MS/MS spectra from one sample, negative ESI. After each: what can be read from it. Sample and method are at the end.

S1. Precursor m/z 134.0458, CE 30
57.923:1.3,65.013:1.5 (C3HN2- (loss of C2H3N3)),75.007:1.3,90.008:7.1 (C4N3- (loss of CH4N2)),92.024:36.9 (C4H2N3- (loss of CH2N2)),99.924:18.6,107.035:7.6 (C4H3N4- (loss of HCN)),115.919:7.5,116.919:7.1,134.046:100.0 (C5H4N5- precursor)
-> The ion is C5H4N5-. (p = 0.92). Retention 12.6 min.

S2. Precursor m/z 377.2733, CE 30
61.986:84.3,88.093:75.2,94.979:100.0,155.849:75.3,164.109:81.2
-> Not annotated. Retention 12.6 min.

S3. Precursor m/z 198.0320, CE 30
72.007:44.3 (C2H2NO2- (loss of C7H7Cl)),103.975:3.8,116.049:5.4 (C8H6N- (loss of CH3ClO2)),125.015:22.6 (C7H6Cl- (loss of C2H3NO2)),137.014:7.0 (C8H6Cl- (loss of CH3NO2)),151.060:19.9,152.063:3.7,160.841:21.5,162.055:8.3 (C9H8NO2- (loss of HCl)),162.838:65.6,181.005:100.0 (C9H6ClO2- (loss of NH3)),182.007:4.8,182.022:5.2,198.032:40.6 (C9H9ClNO2- precursor)
-> C9H9ClNO2-; most likely C9H10ClNO2 as [M-H]-. No structure assigned. Likely class: Carboxylic acids and derivatives. (p = 0.94). Retention 12.6 min.
Possible structures for C9H10ClNO2 [M-H]- (probability): 2-Chloro-phenylalanine, NC(Cc1ccccc1Cl)C(=O)O, p=36%; Fenclonine, NC(Cc1ccc(Cl)cc1)C(=O)O, p=28%; 3-chloro-phenylalanine, NC(Cc1cccc(Cl)c1)C(=O)O, p=5%; none of these, p=31%

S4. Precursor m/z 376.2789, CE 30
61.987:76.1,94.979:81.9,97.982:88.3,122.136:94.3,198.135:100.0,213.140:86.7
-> Unknown. Retention 12.7 min.

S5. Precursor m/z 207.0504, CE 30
59.012:10.9 (C2H3O2- (loss of C5H8O5)),73.028:37.9 (C3H5O2- (loss of C4H6O5)),133.049:14.0 (C5H9O4- (loss of C2H2O3)),149.953:11.4,156.921:10.3,161.045:100.0 (C6H9O5- (loss of CH2O2))
-> The ion is C7H11O7-. (p = 1.00). Retention 12.7 min.

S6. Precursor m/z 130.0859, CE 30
59.012:1.1 (C2H3O2- (loss of C4H9N)),61.987:2.2,71.012:1.0 (C3H3O2- (loss of C3H9N)),73.028:2.1 (C3H5O2- (loss of C3H7N)),85.028:2.2 (C4H5O2- (loss of C2H7N)),86.059:1.8 (C4H8NO- (loss of C2H4O)),87.044:2.3 (C4H7O2- (loss of C2H5N)),88.039:7.6 (C3H6NO2- (loss of C3H6)),101.023:1.4,112.039:0.9,113.023:1.0,113.925:1.3,115.919:1.1,130.086:100.0 (C6H12NO2- precursor)
-> The ion is C6H12NO2-. (p = 1.00). Retention 12.7 min.

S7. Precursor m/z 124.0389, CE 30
66.033:9.1 (C4H4N- (loss of C2H2O2)),68.996:2.5,80.049:2.5,81.033:2.9 (C5H5O- (loss of HNCO)),82.028:4.9 (C4H4NO- (loss of C2H2O)),94.003:1.5,94.028:68.3 (C5H4NO- (loss of CH2O)),95.012:7.4 (C5H3O2- (loss of CH3N)),95.032:2.7,96.044:16.1 (C5H6NO- (loss of CO)),97.028:1.5,106.029:1.7,122.023:7.2,124.039:100.0 (C6H6NO2- precursor)
-> C6H6NO2-; most likely C6H7NO2 as [M-H]-. No structure assigned. (p = 0.91). Retention 12.7 min.

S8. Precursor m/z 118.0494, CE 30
59.012:17.2 (C2H3O2- (loss of C2H5NO)),65.997:2.2,66.008:10.1,72.007:87.2 (C2H2NO2- (loss of C2H6O)),73.028:57.0 (C3H5O2- (loss of CH3NO)),74.023:100.0 (C2H4NO2- (loss of C2H4O)),99.007:5.8,99.924:47.6,100.924:31.0,101.922:7.0,118.049:42.2 (C4H8NO3- precursor)
-> C4H8NO3-; most likely C4H9NO3 as [M-H]-. No structure assigned. (p = 0.91). Retention 12.8 min.
Possible structures for C4H9NO3 [M-H]- (probability): threonine, CC(O)C(N)C(=O)O, p=45%; O-methylserine, COCC(N)C(=O)O, p=15%; 1-nitrosobutane-2,3-diol, CC(O)C(O)CN=O, p=3%; none of these, p=37%

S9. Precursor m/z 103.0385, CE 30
57.033:7.1 (C3H5O- (loss of CH2O2)),59.012:100.0 (C2H3O2- (loss of C2H4O)),72.008:3.2,74.023:3.6,85.028:3.6,103.039:21.0 (C4H7O3- precursor)
-> The ion is C4H7O3-. (p = 1.00). Retention 12.8 min.

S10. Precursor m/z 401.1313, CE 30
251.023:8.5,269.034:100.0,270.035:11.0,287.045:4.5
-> No annotation. Retention 12.9 min.

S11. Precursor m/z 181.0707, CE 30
59.012:19.6 (C2H3O2- (loss of C4H10O4)),71.012:22.6 (C3H3O2- (loss of C3H10O4)),73.028:11.0 (C3H5O2- (loss of C3H8O4)),85.028:5.3 (C4H5O2- (loss of C2H8O4)),89.023:39.1 (C3H5O3- (loss of C3H8O3)),101.023:33.1 (C4H5O3- (loss of C2H8O3)),113.023:6.0 (C5H5O3- (loss of CH8O3)),115.039:3.5 (C5H7O3- (loss of CH6O3)),119.033:8.8 (C4H7O4- (loss of C2H6O2)),131.033:2.5 (C5H7O4- (loss of CH6O2)),149.044:2.5 (C5H9O5- (loss of CH4O)),163.060:7.3 (C6H11O5- (loss of H2O)),166.026:4.0,181.071:100.0 (C6H13O6- precursor)
-> [M-H]- of C6H14O6. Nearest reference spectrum Mannitol, C(O)(CO)C(O)C(O)C(O)CO; the fit is partial, so an isomer is as likely. Class: Organic oxygen compounds > Organooxygen compounds. Retention 12.9 min.

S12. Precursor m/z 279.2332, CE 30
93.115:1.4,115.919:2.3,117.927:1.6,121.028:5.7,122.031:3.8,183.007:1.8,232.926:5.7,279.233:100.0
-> No confident match or formula. Retention 12.9 min.

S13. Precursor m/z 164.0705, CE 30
59.012:2.3,66.008:2.5,72.007:30.1 (C2H2NO2- (loss of C7H8)),75.007:2.1,119.049:3.2 (C8H7O- (loss of CH3NO)),120.044:3.9,121.028:2.6 (C7H5O2- (loss of C2H5N)),136.998:6.3,147.044:100.0 (C9H7O2- (loss of NH3)),148.047:6.7,164.071:88.9 (C9H10NO2- precursor)
-> Putatively Phenylalanine (C9H11NO2, [M-H]-): NC(Cc1ccccc1)C(=O)O. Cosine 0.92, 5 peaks. Retention 13.0 min.

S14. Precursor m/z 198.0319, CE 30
72.007:36.3 (C2H2NO2- (loss of C7H7Cl)),116.049:4.3 (C8H6N- (loss of CH3ClO2)),118.065:4.7 (C8H8N- (loss of CHClO2)),125.015:22.1 (C7H6Cl- (loss of C2H3NO2)),130.991:3.5,137.015:7.3 (C8H6Cl- (loss of CH3NO2)),144.967:3.6,151.060:7.9,155.106:4.4,160.840:7.3,162.055:13.0 (C9H8NO2- (loss of HCl)),162.838:40.0,181.005:100.0 (C9H6ClO2- (loss of NH3)),198.032:30.1 (C9H9ClNO2- precursor)
-> The ion is C9H9ClNO2-. (p = 1.00). Retention 13.0 min.

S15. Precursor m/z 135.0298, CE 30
92.024:35.9 (C4H2N3- (loss of HNCO)),99.924:17.3,135.030:100.0 (C5H3N4O- precursor)
-> The ion is C5H3N4O-. (p = 0.92). Retention 13.0 min.

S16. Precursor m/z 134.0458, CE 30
90.008:5.4 (C4N3- (loss of CH4N2)),92.024:26.6 (C4H2N3- (loss of CH2N2)),99.924:12.5,107.035:10.5 (C4H3N4- (loss of HCN)),115.919:5.5,116.919:8.3,123.013:1.3,134.046:100.0 (C5H4N5- precursor)
-> The ion is C5H4N5-. (p = 0.92). Retention 13.1 min.

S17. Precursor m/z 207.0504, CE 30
56.079:13.6,59.012:23.9 (C2H3O2- (loss of C5H8O5)),71.012:16.3 (C3H3O2- (loss of C4H8O5)),73.028:70.4 (C3H5O2- (loss of C4H6O5)),161.044:100.0 (C6H9O5- (loss of CH2O2)),192.043:16.3
-> The ion is C7H11O7-. (p = 1.00). Retention 13.1 min.

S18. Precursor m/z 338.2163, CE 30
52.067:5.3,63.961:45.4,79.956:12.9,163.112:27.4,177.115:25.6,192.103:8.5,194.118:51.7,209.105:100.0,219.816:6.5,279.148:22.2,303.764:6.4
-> No confident match or formula. Retention 13.1 min.

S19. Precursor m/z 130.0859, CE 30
57.033:1.0 (C3H5O- (loss of C3H7NO)),61.987:1.5,71.012:1.0 (C3H3O2- (loss of C3H9N)),73.028:1.8 (C3H5O2- (loss of C3H7N)),85.028:1.8 (C4H5O2- (loss of C2H7N)),86.059:1.5 (C4H8NO- (loss of C2H4O)),87.044:1.6 (C4H7O2- (loss of C2H5N)),88.039:7.4 (C3H6NO2- (loss of C3H6)),101.023:1.1,112.039:1.2,113.023:1.1,113.925:1.4,115.919:1.1,130.086:100.0 (C6H12NO2- precursor)
-> The ion is C6H12NO2-. Likely class: Carboxylic acids and derivatives. (p = 1.00). Retention 13.1 min.

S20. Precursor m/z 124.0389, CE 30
66.033:7.0 (C4H4N- (loss of C2H2O2)),68.996:5.4 (C3HO2- (loss of C3H5N)),78.033:1.6,80.049:2.5 (C5H6N- (loss of CO2)),81.033:2.5 (C5H5O- (loss of HNCO)),81.044:2.1,82.028:2.8 (C4H4NO- (loss of C2H2O)),94.028:54.0 (C5H4NO- (loss of CH2O)),95.012:2.4 (C5H3O2- (loss of CH3N)),95.032:1.5,96.044:13.2 (C5H6NO- (loss of CO)),98.005:1.6,122.023:2.3,124.039:100.0 (C6H6NO2- precursor)
-> C6H6NO2-; most likely C6H7NO2 as [M-H]-. No structure assigned. Likely class: Organooxygen compounds. (p = 0.96). Retention 13.1 min.
Possible structures for C6H7NO2 [M-H]- (probability): 5-(hydroxymethyl)-1H-pyrrole-2-carbaldehyde, O=Cc1ccc(CO)[nH]1, p=13%; 4-(hydroxymethyl)-1H-pyrrole-2-carbaldehyde, O=Cc1cc(CO)c[nH]1, p=13%; 3-(hydroxymethyl)-1H-pyrrole-2-carbaldehyde, O=Cc1[nH]ccc1CO, p=9%; none of these, p=65%

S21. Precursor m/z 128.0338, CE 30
57.033:0.5 (C3H5O- (loss of C2HNO2)),82.028:2.4 (C4H4NO- (loss of CH2O2)),84.044:1.6 (C4H6NO- (loss of CO2)),85.028:3.3 (C4H5O2- (loss of HNCO)),101.023:1.5 (C4H5O3- (loss of HCN)),128.034:100.0 (C5H6NO3- precursor)
-> The ion is C5H6NO3-. (p = 0.92). Retention 13.2 min.

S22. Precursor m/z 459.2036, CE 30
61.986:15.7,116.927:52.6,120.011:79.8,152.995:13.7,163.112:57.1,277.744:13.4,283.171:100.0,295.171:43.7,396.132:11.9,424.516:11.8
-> Not annotated. Retention 13.2 min.

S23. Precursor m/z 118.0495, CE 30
59.012:18.7 (C2H3O2- (loss of C2H5NO)),66.008:13.3,72.007:84.0 (C2H2NO2- (loss of C2H6O)),73.028:51.5 (C3H5O2- (loss of CH3NO)),74.023:100.0 (C2H4NO2- (loss of C2H4O)),99.007:4.6,99.924:61.0,100.924:35.0,101.923:8.9,118.049:39.5 (C4H8NO3- precursor)
-> C4H8NO3-; most likely C4H9NO3 as [M-H]-. No structure assigned. (p = 0.90). Retention 13.2 min.
Possible structures for C4H9NO3 [M-H]- (probability): threonine, CC(O)C(N)C(=O)O, p=45%; O-methylserine, COCC(N)C(=O)O, p=15%; 1-nitrosobutane-2,3-diol, CC(O)C(O)CN=O, p=3%; none of these, p=37%

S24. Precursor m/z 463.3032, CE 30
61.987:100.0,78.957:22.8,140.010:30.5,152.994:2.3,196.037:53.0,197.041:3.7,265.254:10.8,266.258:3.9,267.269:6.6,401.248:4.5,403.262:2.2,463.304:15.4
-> Not annotated. Retention 13.2 min.

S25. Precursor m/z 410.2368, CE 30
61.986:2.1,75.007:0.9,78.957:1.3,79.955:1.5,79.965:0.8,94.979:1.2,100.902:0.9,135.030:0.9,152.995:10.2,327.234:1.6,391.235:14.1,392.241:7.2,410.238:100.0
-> No confident match or formula. Retention 13.3 min.

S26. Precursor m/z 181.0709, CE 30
59.012:18.1 (C2H3O2- (loss of C4H10O4)),71.012:21.9 (C3H3O2- (loss of C3H10O4)),73.028:11.9 (C3H5O2- (loss of C3H8O4)),85.028:5.7 (C4H5O2- (loss of C2H8O4)),89.023:42.4 (C3H5O3- (loss of C3H8O3)),97.028:3.3 (C5H5O2- (loss of CH8O4)),101.023:37.7 (C4H5O3- (loss of C2H8O3)),113.023:6.7 (C5H5O3- (loss of CH8O3)),115.039:4.7 (C5H7O3- (loss of CH6O3)),119.034:10.8 (C4H7O4- (loss of C2H6O2)),131.034:4.1 (C5H7O4- (loss of CH6O2)),163.060:7.8 (C6H11O5- (loss of H2O)),166.026:4.1,181.071:100.0 (C6H13O6- precursor)
-> Level 3: C6H14O6 | [M-H]- | Mannitol or isomer | OCC(O)C(O)C(O)C(O)CO. Class: Organooxygen compounds. Retention 13.3 min.

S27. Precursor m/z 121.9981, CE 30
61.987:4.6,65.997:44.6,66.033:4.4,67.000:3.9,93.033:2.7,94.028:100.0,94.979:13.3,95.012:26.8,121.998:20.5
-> Unknown. Retention 13.4 min.

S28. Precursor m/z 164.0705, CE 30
66.008:2.3,72.007:26.8 (C2H2NO2- (loss of C7H8)),85.028:2.0,101.023:2.6,119.049:3.4 (C8H7O- (loss of CH3NO)),120.044:2.9,121.028:3.8 (C7H5O2- (loss of C2H5N)),136.998:8.3,147.044:100.0 (C9H7O2- (loss of NH3)),148.047:6.1,164.071:83.5 (C9H10NO2- precursor)
-> C9H11NO2, seen as [M-H]-. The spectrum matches Phenylalanine, C(N)(Cc1ccccc1)C(=O)O (MSI level 2). Belongs to Organic acids and derivatives / Carboxylic acids and derivatives. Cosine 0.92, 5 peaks. Retention 13.4 min.

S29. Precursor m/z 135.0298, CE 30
92.024:41.9 (C4H2N3- (loss of HNCO)),99.924:40.5,135.030:100.0 (C5H3N4O- precursor)
-> The ion is C5H3N4O-. (p = 0.92). Retention 13.5 min.

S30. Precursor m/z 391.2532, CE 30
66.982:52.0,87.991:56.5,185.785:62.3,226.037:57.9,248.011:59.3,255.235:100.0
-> Unassigned. Retention 13.5 min.

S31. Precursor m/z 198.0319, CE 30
68.079:2.7,72.008:43.2 (C2H2NO2- (loss of C7H7Cl)),97.078:3.4,114.876:3.4,125.015:18.4 (C7H6Cl- (loss of C2H3NO2)),130.086:3.4,137.015:13.4 (C8H6Cl- (loss of CH3NO2)),151.060:6.8,155.107:6.8,157.888:3.5,162.055:16.1 (C9H8NO2- (loss of HCl)),181.005:100.0 (C9H6ClO2- (loss of NH3)),182.008:6.6,198.031:28.3 (C9H9ClNO2- precursor)
-> C9H9ClNO2-; most likely C9H10ClNO2 as [M-H]-. No structure assigned. Likely class: Carboxylic acids and derivatives. (p = 0.99). Retention 13.5 min.
Possible structures for C9H10ClNO2 [M-H]- (probability): 2-Chloro-phenylalanine, NC(Cc1ccccc1Cl)C(=O)O, p=36%; Fenclonine, NC(Cc1ccc(Cl)cc1)C(=O)O, p=28%; 3-chloro-phenylalanine, NC(Cc1cccc(Cl)c1)C(=O)O, p=5%; none of these, p=31%

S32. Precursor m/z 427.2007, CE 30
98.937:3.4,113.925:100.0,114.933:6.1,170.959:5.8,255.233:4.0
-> Unknown. Retention 13.5 min.

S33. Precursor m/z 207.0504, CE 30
50.051:9.4,59.012:10.2 (C2H3O2- (loss of C5H8O5)),73.027:41.1 (C3H5O2- (loss of C4H6O5)),93.014:8.7,135.857:9.0,136.013:10.8,161.045:100.0 (C6H9O5- (loss of CH2O2))
-> The ion is C7H11O7-. (p = 1.00). Retention 13.5 min.

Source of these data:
Source: Mus musculus
Instrument: Thermo Q Exactive Orbitrap
Preparation in this study: 20 mg kidney homogenized in cold methanol with 2-chlorophenylalanine, filtered; HSS T3 reversed-phase UPLC, Q Exactive Orbitrap, positive and negative modes.
Run details: strain: C57BL/6; treatment: unilateral ischemia-reperfusion (UIR); material: kidney; method: negative mode; time: day 21 after surgery
Title: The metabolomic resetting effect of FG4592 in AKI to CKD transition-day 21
